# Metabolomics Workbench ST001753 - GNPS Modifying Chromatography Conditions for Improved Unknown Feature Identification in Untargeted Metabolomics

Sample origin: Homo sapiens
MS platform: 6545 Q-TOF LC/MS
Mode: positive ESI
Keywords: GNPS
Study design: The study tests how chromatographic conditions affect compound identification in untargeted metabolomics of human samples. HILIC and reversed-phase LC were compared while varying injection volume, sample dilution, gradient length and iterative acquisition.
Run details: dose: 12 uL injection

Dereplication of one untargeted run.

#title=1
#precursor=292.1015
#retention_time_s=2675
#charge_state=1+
- Masse 274.0932, Int. 249 "C11H16NO7+ loss of H2O"
- Masse 246.0938, Int. 394
- Masse 226.0689, Int. 762
- Masse 218.9815, Int. 74
- Masse 210.0745, Int. 79 "C10H12NO4+ loss of CH6O4"
- Masse 208.0596, Int. 574 "C10H10NO4+ loss of CH8O4"
- Masse 192.0666, Int. 194 "C10H10NO3+ loss of CH8O5"
- Masse 180.0645, Int. 255 "C9H10NO3+ loss of C2H8O5"
- Masse 164.0713, Int. 186 "C9H10NO2+ loss of C2H8O6"
- Masse 161.0649, Int. 146
- Masse 148.0584, Int. 462
- Masse 143.0583, Int. 246
- Masse 142.0498, Int. 482 "C6H8NO3+ loss of C5H10O5"
- Masse 138.0539, Int. 215 "C7H8NO2+ loss of C4H10O6"
- Masse 134.0575, Int. 92
- Masse 130.0477, Int. 387
- Masse 127.0377, Int. 422 "C6H7O3+ loss of C5H11NO5"
- Masse 126.0532, Int. 379
- Masse 114.0530, Int. 159
- Masse 102.0546, Int. 502 "C4H8NO2+ loss of C7H10O6"
- Masse 99.0405, Int. 121
- Masse 97.0287, Int. 999 "C5H5O2+ loss of C6H13NO6"
- Masse 96.0444, Int. 75 "C5H6NO+ loss of C6H12O7"
- Masse 85.0278, Int. 140 "C4H5O2+"
- Masse 84.0442, Int. 435 "C4H6NO+"
- Masse 73.0290, Int. 72 "C3H5O2+"
- Masse 69.0330, Int. 317 "C4H5O+"
- Masse 59.0362, Int. 101
$$$$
Ion formula C11H18NO8+; adduct and structure open. Confidence 1.00.

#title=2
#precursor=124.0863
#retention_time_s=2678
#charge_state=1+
- Masse 124.0865, Int. 999 "C6H10N3+ (precursor)"
- Masse 107.0601, Int. 219 "C6H7N2+ loss of NH3"
- Masse 106.0633, Int. 20
- Masse 97.0756, Int. 45 "C5H9N2+ loss of HCN"
- Masse 83.0602, Int. 743 "C4H7N2+ loss of C2H3N"
- Masse 56.0487, Int. 22
- Masse 56.0201, Int. 17
- Masse 44.0205, Int. 76
- Masse 42.0338, Int. 625 "C2H4N+ loss of C4H6N2"
$$$$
Ion formula C6H10N3+; adduct and structure open. Confidence 1.00.

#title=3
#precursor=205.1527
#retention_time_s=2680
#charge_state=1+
- Masse 146.0758, Int. 65
- Masse 130.1225, Int. 999 "C7H16NO+ loss of C2H5NO2"
- Masse 128.0693, Int. 759 "C6H10NO2+ loss of C3H11NO"
- Masse 126.1289, Int. 117
- Masse 123.0788, Int. 215
- Masse 100.0749, Int. 333 "C5H10NO+ loss of C4H11NO2"
- Masse 86.9540, Int. 288
- Masse 84.0785, Int. 110
- Masse 82.0646, Int. 154 "C5H8N+ loss of C4H13NO3"
- Masse 73.0285, Int. 77 "C3H5O2+ loss of C6H16N2O"
- Masse 72.0806, Int. 49 "C4H10N+ loss of C5H11NO3"
- Masse 71.0495, Int. 160 "C4H7O+ loss of C5H14N2O2"
- Masse 60.0802, Int. 630 "C3H10N+ loss of C6H11NO3"
$$$$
Ion formula C9H21N2O3+; adduct and structure open. Likely class: Carboxylic acids and derivatives. Confidence 1.00.
Candidates for C9H21N2O3 [M]+, with the chance of each: 3-Hydroxy-N6,N6,N6-trimethyl-lysine, C[N+](C)(C)CCCC(O)C(N)C(=O)O 30% | something else 70%

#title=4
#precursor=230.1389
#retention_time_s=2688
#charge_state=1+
- Masse 230.1388, Int. 999 "C12H16N5+ (precursor)"
- Masse 189.1141, Int. 88 "C10H13N4+ loss of C2H3N"
- Masse 189.0749, Int. 105
- Masse 150.1257, Int. 114
- Masse 149.0827, Int. 79 "C7H9N4+ loss of C5H7N"
- Masse 148.0853, Int. 112
- Masse 128.9506, Int. 45
- Masse 125.0489, Int. 24
- Masse 124.0856, Int. 384 "C6H10N3+ loss of C6H6N2"
- Masse 107.1009, Int. 11
- Masse 107.0601, Int. 194 "C6H7N2+ loss of C6H9N3"
- Masse 99.0785, Int. 68
- Masse 85.1013, Int. 43 "C6H13+ loss of C6H3N5"
- Masse 82.0630, Int. 52
- Masse 82.0273, Int. 117
- Masse 71.0838, Int. 66
- Masse 57.0715, Int. 18
- Masse 42.0341, Int. 44 "C2H4N+ loss of C10H12N4"
$$$$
Ion formula C12H16N5+; adduct and structure open. Confidence 0.94.

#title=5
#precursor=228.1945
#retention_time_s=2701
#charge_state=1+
- Masse 212.1080, Int. 154
- Masse 200.0687, Int. 153
- Masse 138.1334, Int. 21
- Masse 138.0882, Int. 400
- Masse 119.0854, Int. 126 "C9H11+ loss of C4H15NO2"
- Masse 102.0865, Int. 24
- Masse 99.1109, Int. 31
- Masse 99.0815, Int. 459
- Masse 97.1033, Int. 228
- Masse 95.0849, Int. 999 "C7H11+ loss of C6H15NO2"
- Masse 83.1122, Int. 23
- Masse 83.0846, Int. 430 "C6H11+ loss of C7H15NO2"
- Masse 81.0710, Int. 46
- Masse 69.0698, Int. 387 "C5H9+ loss of C8H17NO2"
- Masse 67.0535, Int. 210 "C5H7+ loss of C8H19NO2"
- Masse 57.0695, Int. 78 "C4H9+ loss of C9H17NO2"
- Masse 56.0464, Int. 97
- Masse 55.0541, Int. 366 "C4H7+ loss of C9H19NO2"
$$$$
Ion formula C13H26NO2+; adduct and structure open. Confidence 0.98.

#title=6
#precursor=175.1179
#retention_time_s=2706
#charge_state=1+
- Masse 130.0975, Int. 60 "C5H12N3O+ loss of CH3NO"
- Masse 116.0703, Int. 126 "C5H10NO2+ loss of CH5N3"
- Masse 114.1015, Int. 28
- Masse 72.0810, Int. 45 "C4H10N+ loss of C2H5N3O2"
- Masse 70.0652, Int. 999 "C4H8N+ loss of C2H7N3O2"
- Masse 60.0558, Int. 298
$$$$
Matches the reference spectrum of Arginine. Formula C6H14N4O2, ion [M+H]+, structure N=C(N)NCCCC(N)C(=O)O.

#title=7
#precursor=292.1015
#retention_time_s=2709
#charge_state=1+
- Masse 246.0930, Int. 452
- Masse 246.0482, Int. 212
- Masse 238.0689, Int. 155 "C11H12NO5+ loss of 3 H2O"
- Masse 228.9876, Int. 148
- Masse 226.0691, Int. 515 "C10H12NO5+ loss of CH6O3"
- Masse 214.0685, Int. 144
- Masse 212.0935, Int. 357
- Masse 210.0772, Int. 147 "C10H12NO4+ loss of CH6O4"
- Masse 201.1624, Int. 114
- Masse 192.0598, Int. 118
- Masse 180.0658, Int. 238 "C9H10NO3+ loss of C2H8O5"
- Masse 168.0629, Int. 152
- Masse 160.0611, Int. 410 "C6H10NO4+ loss of C5H8O4"
- Masse 148.0590, Int. 488 "C5H10NO4+ loss of C6H8O4"
- Masse 136.0378, Int. 283
- Masse 130.0475, Int. 114
- Masse 127.0387, Int. 486 "C6H7O3+ loss of C5H11NO5"
- Masse 126.0549, Int. 285 "C6H8NO2+ loss of C5H10O6"
- Masse 114.0546, Int. 349 "C5H8NO2+ loss of C6H10O6"
- Masse 112.0386, Int. 212 "C5H6NO2+ loss of C6H12O6"
- Masse 102.0551, Int. 525 "C4H8NO2+ loss of C7H10O6"
- Masse 97.0281, Int. 999 "C5H5O2+ loss of C6H13NO6"
- Masse 96.0428, Int. 124
- Masse 91.0301, Int. 212
- Masse 87.0317, Int. 271
- Masse 84.0451, Int. 269 "C4H6NO+"
- Masse 82.0655, Int. 269 "C5H8N+"
- Masse 69.0335, Int. 121 "C4H5O+"
$$$$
Tentative composition C11H18NO8+. Confidence 0.86.

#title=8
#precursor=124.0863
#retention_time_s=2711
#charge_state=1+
- Masse 124.0865, Int. 999 "C6H10N3+ (precursor)"
- Masse 107.0590, Int. 37
- Masse 96.0437, Int. 23
- Masse 83.9852, Int. 29
- Masse 83.0603, Int. 279 "C4H7N2+ loss of C2H3N"
- Masse 80.0476, Int. 100
- Masse 79.0527, Int. 20
- Masse 68.0603, Int. 51
- Masse 42.0343, Int. 715 "C2H4N+ loss of C4H6N2"
$$$$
Ion formula C6H10N3+; adduct and structure open. Confidence 1.00.

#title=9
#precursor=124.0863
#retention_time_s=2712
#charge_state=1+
- Masse 124.0863, Int. 999 "C6H10N3+ (precursor)"
- Masse 107.0589, Int. 290
- Masse 96.0788, Int. 44
- Masse 96.0440, Int. 32
- Masse 95.0614, Int. 25
- Masse 83.0607, Int. 929 "C4H7N2+ loss of C2H3N"
- Masse 66.0318, Int. 75
- Masse 43.0186, Int. 129
- Masse 42.0341, Int. 574 "C2H4N+ loss of C4H6N2"
$$$$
Ion formula C6H10N3+; adduct and structure open. Confidence 1.00.

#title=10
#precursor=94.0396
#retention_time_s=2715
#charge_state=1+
- Masse 94.0407, Int. 357 "C4H4N3+ (precursor)"
- Masse 67.0294, Int. 999 "C3H3N2+ loss of HCN"
- Masse 52.0183, Int. 94 "C3H2N+ loss of CH2N2"
- Masse 41.0385, Int. 44
- Masse 40.0183, Int. 232 "C2H2N+ loss of C2H2N2"
$$$$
Ion C4H4N3+, likely [M+H]+ of C4H3N3; structure open. Confidence 0.99.
Candidates for C4H3N3 [M+H]+, with the chance of each: 1H-imidazole-5-carbonitrile, N#Cc1cnc[nH]1 8% | 2-(aminomethylidene)propanedinitrile, N#CC(C#N)=CN 7% | something else 85%

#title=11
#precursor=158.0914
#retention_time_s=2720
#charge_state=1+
- Masse 141.0652, Int. 78 "C6H9N2O2+ loss of NH3"
- Masse 116.0715, Int. 102 "C5H10NO2+ loss of CH2N2"
- Masse 113.0702, Int. 34
- Masse 112.0869, Int. 609 "C5H10N3+ loss of CH2O2"
- Masse 99.0441, Int. 53 "C5H7O2+ loss of CH5N3"
- Masse 95.0579, Int. 23
- Masse 84.0424, Int. 29
- Masse 73.0631, Int. 90
- Masse 71.0484, Int. 74 "C4H7O+ loss of C2H5N3O"
- Masse 70.0651, Int. 999 "C4H8N+ loss of C2H4N2O2"
- Masse 57.0321, Int. 46
- Masse 43.0547, Int. 76 "C3H7+ loss of C3H5N3O2"
- Masse 43.0290, Int. 64
- Masse 43.0177, Int. 84 "C2H3O+ loss of C4H9N3O"
$$$$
Ion formula C6H12N3O2+; adduct and structure open. Confidence 1.00.

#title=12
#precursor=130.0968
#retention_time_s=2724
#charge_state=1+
- Masse 130.0969, Int. 28 "C5H12N3O+ (precursor)"
- Masse 84.0808, Int. 44
- Masse 84.0448, Int. 33
- Masse 74.0943, Int. 43
- Masse 72.0508, Int. 30
- Masse 71.0495, Int. 603 "C4H7O+ loss of CH5N3"
- Masse 70.0652, Int. 357 "C4H8N+ loss of CH4N2O"
- Masse 60.0556, Int. 268
- Masse 57.0698, Int. 67 "C4H9+ loss of CH3N3O"
- Masse 43.0547, Int. 999 "C3H7+ loss of C2H5N3O"
- Masse 43.0296, Int. 114
- Masse 41.0390, Int. 186 "C3H5+ loss of C2H7N3O"
$$$$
Ion C5H12N3O+, likely [M+H]+ of C5H11N3O; structure open. Confidence 0.93.
Candidates, with the chance of each: 4-guanidinobutanal, N=C(N)NCCCC=O as [M+H]+ 34% | 1-(diaminomethylidene)pyrrolidin-1-ium-2-ol, NC(N)=[N+]1CCCC1O as [M+H]+ 11% | something else 55%

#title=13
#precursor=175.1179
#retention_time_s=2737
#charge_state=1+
- Masse 130.0972, Int. 59 "C5H12N3O+ loss of CH3NO"
- Masse 116.0700, Int. 108 "C5H10NO2+ loss of CH5N3"
- Masse 112.0863, Int. 33 "C5H10N3+ loss of CH5NO2"
- Masse 72.0807, Int. 60 "C4H10N+ loss of C2H5N3O2"
- Masse 70.0653, Int. 999 "C4H8N+ loss of C2H7N3O2"
- Masse 60.0558, Int. 269
$$$$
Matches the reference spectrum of Arginine. Formula C6H14N4O2, ion [M+H]+, structure N=C(N)NCCCC(N)C(=O)O.

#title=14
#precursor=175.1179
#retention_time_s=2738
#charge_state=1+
- Masse 175.1197, Int. 30 "C6H15N4O2+ (precursor)"
- Masse 130.0962, Int. 54 "C5H12N3O+ loss of CH3NO"
- Masse 116.0700, Int. 172 "C5H10NO2+ loss of CH5N3"
- Masse 112.0868, Int. 28 "C5H10N3+ loss of CH5NO2"
- Masse 70.0653, Int. 999 "C4H8N+ loss of C2H7N3O2"
- Masse 60.0559, Int. 325
$$$$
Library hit: Arginine; C6H14N4O2; [M+H]+; N=C(N)NCCCC(N)C(=O)O.

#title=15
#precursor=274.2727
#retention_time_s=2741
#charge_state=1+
- Masse 274.2723, Int. 999 "C16H36NO2+ (precursor)"
- Masse 257.2698, Int. 11
- Masse 257.1649, Int. 38
- Masse 256.2613, Int. 62 "C16H34NO+ loss of H2O"
- Masse 230.2472, Int. 27 "C14H32NO+ loss of C2H4O"
- Masse 173.1290, Int. 26
- Masse 132.0015, Int. 32
- Masse 130.0856, Int. 30
- Masse 112.1116, Int. 26 "C7H14N+ loss of C9H22O2"
- Masse 106.0859, Int. 117 "C4H12NO2+ loss of C12H24"
- Masse 102.0914, Int. 47 "C5H12NO+ loss of C11H24O"
- Masse 88.0764, Int. 38 "C4H10NO+ loss of C12H26O"
- Masse 84.0790, Int. 28
- Masse 71.0855, Int. 73 "C5H11+"
- Masse 70.0631, Int. 17
- Masse 62.0598, Int. 8 "C2H8NO+"
- Masse 57.0704, Int. 120 "C4H9+"
- Masse 45.0232, Int. 11
- Masse 42.0333, Int. 9 "C2H4N+"
$$$$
Ion formula C16H36NO2+; adduct and structure open. Likely class: Organonitrogen compounds. Confidence 1.00.
Candidates, with the chance of each: Lauryldiethanolamine, CCCCCCCCCCCCN(CCO)CCO as [M+H]+ 30% | Palmitic acid, CCCCCCCCCCCCCCCC(=O)O as [M+NH4]+ 12% | something else 58%

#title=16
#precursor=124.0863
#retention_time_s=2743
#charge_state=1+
- Masse 124.0871, Int. 999 "C6H10N3+ (precursor)"
- Masse 107.0586, Int. 140
- Masse 83.0604, Int. 567 "C4H7N2+ loss of C2H3N"
- Masse 82.0290, Int. 25
- Masse 77.0379, Int. 46
- Masse 66.0342, Int. 112 "C4H4N+ loss of C2H6N2"
- Masse 57.0327, Int. 101
- Masse 42.0602, Int. 15
- Masse 42.0345, Int. 750 "C2H4N+ loss of C4H6N2"
$$$$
Ion formula C6H10N3+; adduct and structure open. Confidence 1.00.

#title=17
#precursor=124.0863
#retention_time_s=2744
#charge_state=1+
- Masse 124.0869, Int. 999 "C6H10N3+ (precursor)"
- Masse 107.0975, Int. 12
- Masse 107.0607, Int. 434 "C6H7N2+ loss of NH3"
- Masse 96.0414, Int. 66
- Masse 95.0629, Int. 78
- Masse 83.0596, Int. 456 "C4H7N2+ loss of C2H3N"
- Masse 81.0702, Int. 68
- Masse 78.0404, Int. 21
- Masse 66.0331, Int. 69 "C4H4N+ loss of C2H6N2"
- Masse 56.0498, Int. 36 "C3H6N+ loss of C3H4N2"
- Masse 42.0342, Int. 544 "C2H4N+ loss of C4H6N2"
$$$$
Ion formula C6H10N3+; adduct and structure open. Confidence 1.00.

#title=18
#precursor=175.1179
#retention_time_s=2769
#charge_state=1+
- Masse 133.1007, Int. 90
- Masse 130.0981, Int. 152 "C5H12N3O+ loss of CH3NO"
- Masse 117.0449, Int. 72
- Masse 116.0685, Int. 108
- Masse 98.0603, Int. 32
- Masse 97.0752, Int. 58
- Masse 90.0436, Int. 22
- Masse 72.0808, Int. 174 "C4H10N+ loss of C2H5N3O2"
- Masse 70.0654, Int. 999 "C4H8N+ loss of C2H7N3O2"
- Masse 60.0555, Int. 213
$$$$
[M+H]+, C6H14N4O2, N=C(N)NCCCC(N)C(=O)O, Arginine [level 2]

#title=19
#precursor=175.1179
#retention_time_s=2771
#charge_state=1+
- Masse 158.0899, Int. 52
- Masse 130.0963, Int. 77 "C5H12N3O+ loss of CH3NO"
- Masse 116.0714, Int. 37 "C5H10NO2+ loss of CH5N3"
- Masse 115.0842, Int. 72
- Masse 98.0600, Int. 111 "C5H8NO+ loss of CH7N3O"
- Masse 72.0814, Int. 82 "C4H10N+ loss of C2H5N3O2"
- Masse 70.0653, Int. 999 "C4H8N+ loss of C2H7N3O2"
- Masse 69.0326, Int. 58
- Masse 60.0558, Int. 529
- Masse 41.0383, Int. 25
$$$$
Arginine, C6H14N4O2, [M+H]+, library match (level 2). SMILES N=C(N)NCCCC(N)C(=O)O

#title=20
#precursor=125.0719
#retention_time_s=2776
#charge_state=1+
- Masse 125.0710, Int. 167 "C6H9N2O+ (precursor)"
- Masse 107.0578, Int. 37
- Masse 98.9800, Int. 116
- Masse 97.0637, Int. 44
- Masse 93.0563, Int. 111
- Masse 84.0660, Int. 271
- Masse 84.0438, Int. 452 "C4H6NO+ loss of C2H3N"
- Masse 80.0485, Int. 47 "C5H6N+ loss of CH3NO"
- Masse 69.0454, Int. 123 "C3H5N2+ loss of C3H4O"
- Masse 43.0307, Int. 161
- Masse 42.0340, Int. 999 "C2H4N+ loss of C4H5NO"
$$$$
Ion formula C6H9N2O+; adduct and structure open. Confidence 0.91.

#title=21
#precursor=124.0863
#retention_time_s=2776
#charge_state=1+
- Masse 124.0870, Int. 832 "C6H10N3+ (precursor)"
- Masse 107.0591, Int. 224 "C6H7N2+ loss of NH3"
- Masse 105.0343, Int. 24
- Masse 96.0813, Int. 23
- Masse 83.0610, Int. 999 "C4H7N2+ loss of C2H3N"
- Masse 80.0466, Int. 27
- Masse 79.0528, Int. 32
- Masse 67.0163, Int. 32
- Masse 44.0250, Int. 57
- Masse 42.0344, Int. 617 "C2H4N+ loss of C4H6N2"
$$$$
Ion formula C6H10N3+; adduct and structure open. Confidence 1.00.

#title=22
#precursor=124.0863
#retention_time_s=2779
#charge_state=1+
- Masse 124.0866, Int. 999 "C6H10N3+ (precursor)"
- Masse 107.0699, Int. 173
- Masse 107.0593, Int. 142 "C6H7N2+ loss of NH3"
- Masse 92.0609, Int. 18
- Masse 83.0607, Int. 846 "C4H7N2+ loss of C2H3N"
- Masse 81.0564, Int. 18
- Masse 42.0344, Int. 757 "C2H4N+ loss of C4H6N2"
$$$$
Ion formula C6H10N3+; adduct and structure open. Confidence 1.00.
